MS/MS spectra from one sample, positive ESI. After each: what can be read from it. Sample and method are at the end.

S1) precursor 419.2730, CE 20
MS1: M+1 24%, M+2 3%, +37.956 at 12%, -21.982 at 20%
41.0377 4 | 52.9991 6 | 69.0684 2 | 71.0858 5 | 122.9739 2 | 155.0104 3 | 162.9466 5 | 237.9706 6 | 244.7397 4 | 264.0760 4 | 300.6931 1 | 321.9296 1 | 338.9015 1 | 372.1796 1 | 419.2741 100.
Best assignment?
Unknown. Elutes at 1045 s.

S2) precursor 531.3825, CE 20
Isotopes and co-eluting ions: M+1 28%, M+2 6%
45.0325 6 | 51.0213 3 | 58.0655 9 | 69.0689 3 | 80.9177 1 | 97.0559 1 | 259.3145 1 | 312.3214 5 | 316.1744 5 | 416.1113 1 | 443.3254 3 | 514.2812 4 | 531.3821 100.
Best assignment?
No confident match or formula. Elutes at 1046 s.

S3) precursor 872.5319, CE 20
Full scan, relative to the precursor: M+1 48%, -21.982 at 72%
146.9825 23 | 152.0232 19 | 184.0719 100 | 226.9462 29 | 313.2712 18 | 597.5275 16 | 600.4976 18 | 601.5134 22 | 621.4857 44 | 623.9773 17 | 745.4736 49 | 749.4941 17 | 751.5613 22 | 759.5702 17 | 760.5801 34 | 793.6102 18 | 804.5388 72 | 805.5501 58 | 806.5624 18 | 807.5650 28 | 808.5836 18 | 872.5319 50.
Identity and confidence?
No confident match or formula. Elutes at 1046 s.

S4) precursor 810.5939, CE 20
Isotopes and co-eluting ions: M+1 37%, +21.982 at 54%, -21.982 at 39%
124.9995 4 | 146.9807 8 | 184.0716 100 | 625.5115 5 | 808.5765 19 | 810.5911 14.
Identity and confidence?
C46H85NO8P+; most likely C46H84NO8P as [M+H]+. No structure assigned. Likely class: Glycerophospholipids. Elutes at 1047 s.
Peak formulas, by exact mass: m/z 810.5911 C46H85NO8P+ precursor; m/z 625.5115 C34H74O7P+; m/z 184.0716 C5H15NO4P+; m/z 124.9995 C2H6O4P+

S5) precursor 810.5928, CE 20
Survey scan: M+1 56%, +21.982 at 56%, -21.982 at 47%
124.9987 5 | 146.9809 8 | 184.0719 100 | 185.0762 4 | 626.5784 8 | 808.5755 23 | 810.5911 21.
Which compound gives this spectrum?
C46H85NO8P+; most likely C46H84NO8P as [M+H]+. No structure assigned. Likely class: Glycerophospholipids. Elutes at 1047 s.
Peak formulas, by exact mass: m/z 810.5911 C46H85NO8P+ precursor; m/z 184.0719 C5H15NO4P+; m/z 124.9987 C2H6O4P+

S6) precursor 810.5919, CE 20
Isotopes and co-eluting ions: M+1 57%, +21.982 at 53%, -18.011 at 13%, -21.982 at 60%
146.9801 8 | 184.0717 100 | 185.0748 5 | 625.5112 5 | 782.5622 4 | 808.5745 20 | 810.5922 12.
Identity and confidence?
C46H85NO8P+; most likely C46H84NO8P as [M+H]+. No structure assigned. Likely class: Glycerophospholipids. Elutes at 1048 s.
Peak formulas, by exact mass: m/z 810.5922 C46H85NO8P+ precursor; m/z 782.5622 C44H81NO8P+ loss of C2H4; m/z 625.5112 C34H74O7P+; m/z 184.0717 C5H15NO4P+

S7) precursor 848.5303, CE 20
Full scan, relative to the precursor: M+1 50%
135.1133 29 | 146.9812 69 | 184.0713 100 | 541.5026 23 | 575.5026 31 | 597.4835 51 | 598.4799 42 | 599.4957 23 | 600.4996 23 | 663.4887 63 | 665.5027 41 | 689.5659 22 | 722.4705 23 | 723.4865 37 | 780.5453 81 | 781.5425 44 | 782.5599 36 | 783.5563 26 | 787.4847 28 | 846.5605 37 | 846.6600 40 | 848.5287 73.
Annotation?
Not annotated. Elutes at 1048 s.

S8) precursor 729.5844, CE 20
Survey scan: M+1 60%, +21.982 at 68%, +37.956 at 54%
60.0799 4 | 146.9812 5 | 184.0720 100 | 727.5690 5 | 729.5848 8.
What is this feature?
[M+H]+ of SM 36:2;O2, C41H81N2O6P. Elutes at 1049 s.
Peak formulas, by exact mass: m/z 729.5848 C41H82N2O6P+ precursor; m/z 184.0720 C5H15NO4P+; m/z 60.0799 C3H10N+

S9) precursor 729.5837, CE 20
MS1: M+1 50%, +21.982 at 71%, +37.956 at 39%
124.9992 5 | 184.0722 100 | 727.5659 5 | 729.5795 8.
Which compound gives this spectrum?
Level 3: SM 36:2;O2 | C41H81N2O6P | [M+H]+. Only the total of carbons and double bonds is known. Elutes at 1049 s.
Peak formulas, by exact mass: m/z 729.5795 C41H82N2O6P+ precursor; m/z 184.0722 C5H15NO4P+; m/z 124.9992 C2H6O4P+

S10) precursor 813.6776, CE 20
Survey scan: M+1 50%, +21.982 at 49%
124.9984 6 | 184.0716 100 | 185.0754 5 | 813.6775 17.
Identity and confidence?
Fragments are those of a sphingomyelin. Mass fits SM 42:2;O2, C47H93N2O6P, as [M+H]+. Sum composition; the individual chains are not resolved. Elutes at 1049 s.
Peak formulas, by exact mass: m/z 813.6775 C47H94N2O6P+ precursor; m/z 184.0716 C5H15NO4P+; m/z 124.9984 C2H6O4P+

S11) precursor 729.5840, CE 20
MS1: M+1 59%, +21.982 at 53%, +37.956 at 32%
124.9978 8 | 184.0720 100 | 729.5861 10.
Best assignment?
sphingomyelin; SM 36:2;O2; C41H81N2O6P; [M+H]+. Only the total of carbons and double bonds is known. Elutes at 1050 s.
Peak formulas, by exact mass: m/z 729.5861 C41H82N2O6P+ precursor; m/z 184.0720 C5H15NO4P+; m/z 124.9978 C4HN2O3+

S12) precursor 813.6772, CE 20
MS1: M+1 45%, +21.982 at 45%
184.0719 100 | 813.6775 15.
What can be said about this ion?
C47H94N2O6P+; most likely C47H93N2O6P as [M+H]+. No structure assigned. Likely class: Sphingolipids. Elutes at 1050 s.
Peak formulas, by exact mass: m/z 813.6775 C47H94N2O6P+ precursor; m/z 184.0719 C5H15NO4P+

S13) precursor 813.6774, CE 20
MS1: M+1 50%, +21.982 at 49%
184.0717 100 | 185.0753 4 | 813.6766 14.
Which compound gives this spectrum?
C47H94N2O6P+; most likely C47H93N2O6P as [M+H]+. No structure assigned. Likely class: Sphingolipids. Elutes at 1051 s.
Peak formulas, by exact mass: m/z 813.6766 C47H94N2O6P+ precursor; m/z 184.0717 C5H15NO4P+

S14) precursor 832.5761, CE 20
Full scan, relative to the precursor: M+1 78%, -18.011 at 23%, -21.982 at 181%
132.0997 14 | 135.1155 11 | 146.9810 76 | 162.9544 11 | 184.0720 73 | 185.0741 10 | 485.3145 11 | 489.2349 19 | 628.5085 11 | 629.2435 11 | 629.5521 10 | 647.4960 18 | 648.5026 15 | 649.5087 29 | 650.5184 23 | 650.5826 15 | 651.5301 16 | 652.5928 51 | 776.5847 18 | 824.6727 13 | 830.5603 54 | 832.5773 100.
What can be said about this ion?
The ion is C46H84NNaO8P+. Likely class: Glycerophospholipids. Another ion of the same compound would help confirm this. Elutes at 1052 s.
Peak formulas, by exact mass: m/z 832.5773 C46H84NNaO8P+ precursor; m/z 776.5847 C44H84NNaO6P+ loss of C2O2; m/z 651.5301 C43H71O4+; m/z 650.5826 C44H76NO2+; m/z 650.5184 C37H74NNaO4P+; m/z 648.5026 C37H72NNaO4P+; m/z 489.2349 C25H39NaO6P+; m/z 146.9810 C2H5NaO4P+; m/z 135.1155 C10H15+

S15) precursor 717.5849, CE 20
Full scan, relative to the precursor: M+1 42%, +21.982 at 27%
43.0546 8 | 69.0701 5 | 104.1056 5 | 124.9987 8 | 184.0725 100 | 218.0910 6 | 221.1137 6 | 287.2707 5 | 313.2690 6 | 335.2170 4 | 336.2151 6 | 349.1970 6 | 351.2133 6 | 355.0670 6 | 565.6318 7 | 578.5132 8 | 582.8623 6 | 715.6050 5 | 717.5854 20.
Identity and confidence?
[M+H]+ of SM 35:1;O2, C40H81N2O6P (rule-based lipid annotation). Elutes at 1053 s.
Peak formulas, by exact mass: m/z 717.5854 C40H82N2O6P+ precursor; m/z 287.2707 C21H35+; m/z 184.0725 C5H15NO4P+; m/z 124.9987 C2H6O4P+; m/z 104.1056 C5H14NO+; m/z 69.0701 C5H9+; m/z 43.0546 C3H7+

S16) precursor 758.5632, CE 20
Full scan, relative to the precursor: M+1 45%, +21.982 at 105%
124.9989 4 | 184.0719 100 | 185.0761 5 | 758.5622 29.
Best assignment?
PC 34:2, C42H80NO8P, [M+H]+; phosphatidylcholine by its class-specific fragments. Sum composition; the individual chains are not resolved. Elutes at 1054 s.
Peak formulas, by exact mass: m/z 758.5622 C42H81NO8P+ precursor; m/z 184.0719 C5H15NO4P+; m/z 124.9989 C2H6O4P+

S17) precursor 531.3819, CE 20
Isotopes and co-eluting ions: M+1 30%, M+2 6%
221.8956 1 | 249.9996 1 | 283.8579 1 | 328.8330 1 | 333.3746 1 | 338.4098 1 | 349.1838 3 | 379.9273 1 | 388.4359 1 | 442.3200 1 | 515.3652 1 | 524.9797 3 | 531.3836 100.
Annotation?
No confident match or formula. Elutes at 1054 s.

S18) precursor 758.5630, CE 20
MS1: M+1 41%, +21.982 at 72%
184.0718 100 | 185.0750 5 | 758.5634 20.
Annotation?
Level 3: PC 34:2 | C42H80NO8P | [M+H]+. Elutes at 1054 s.
Peak formulas, by exact mass: m/z 758.5634 C42H81NO8P+ precursor; m/z 184.0718 C5H15NO4P+

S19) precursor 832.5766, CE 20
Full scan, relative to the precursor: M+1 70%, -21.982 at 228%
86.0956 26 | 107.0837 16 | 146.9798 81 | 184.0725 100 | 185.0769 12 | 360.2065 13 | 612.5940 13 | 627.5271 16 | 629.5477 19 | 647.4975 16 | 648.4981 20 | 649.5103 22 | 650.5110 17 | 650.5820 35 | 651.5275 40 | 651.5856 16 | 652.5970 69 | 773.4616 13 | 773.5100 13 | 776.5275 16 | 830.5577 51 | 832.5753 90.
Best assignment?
The ion is C46H84NNaO8P+. Likely class: Glycerophospholipids. Another ion of the same compound would help confirm this. Elutes at 1059 s.
Peak formulas, by exact mass: m/z 832.5753 C46H84NNaO8P+ precursor; m/z 627.5271 C39H72NaO4+; m/z 146.9798 C2H5NaO4P+; m/z 86.0956 C5H12N+

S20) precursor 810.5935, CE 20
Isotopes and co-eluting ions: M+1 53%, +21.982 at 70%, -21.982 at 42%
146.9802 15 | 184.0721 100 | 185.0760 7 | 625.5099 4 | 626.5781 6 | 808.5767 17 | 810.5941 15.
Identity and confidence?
C46H85NO8P+; most likely C46H84NO8P as [M+H]+. No structure assigned. Likely class: Glycerophospholipids. Elutes at 1060 s.
Peak formulas, by exact mass: m/z 810.5941 C46H85NO8P+ precursor; m/z 184.0721 C5H15NO4P+

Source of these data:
Organism: Homo sapiens
MS platform: Bruker TIMS tof MS
Preparation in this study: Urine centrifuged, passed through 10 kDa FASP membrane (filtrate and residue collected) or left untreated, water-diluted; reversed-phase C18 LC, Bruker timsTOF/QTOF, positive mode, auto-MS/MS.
Sample: extract: FASP residue (concentrate); material: urine; chromatography: Reversed phase; Bruker Intensity Solo 1.8 C18-2 (2.1 × 100 mm 1.8 μm 90 Å)
Dataset: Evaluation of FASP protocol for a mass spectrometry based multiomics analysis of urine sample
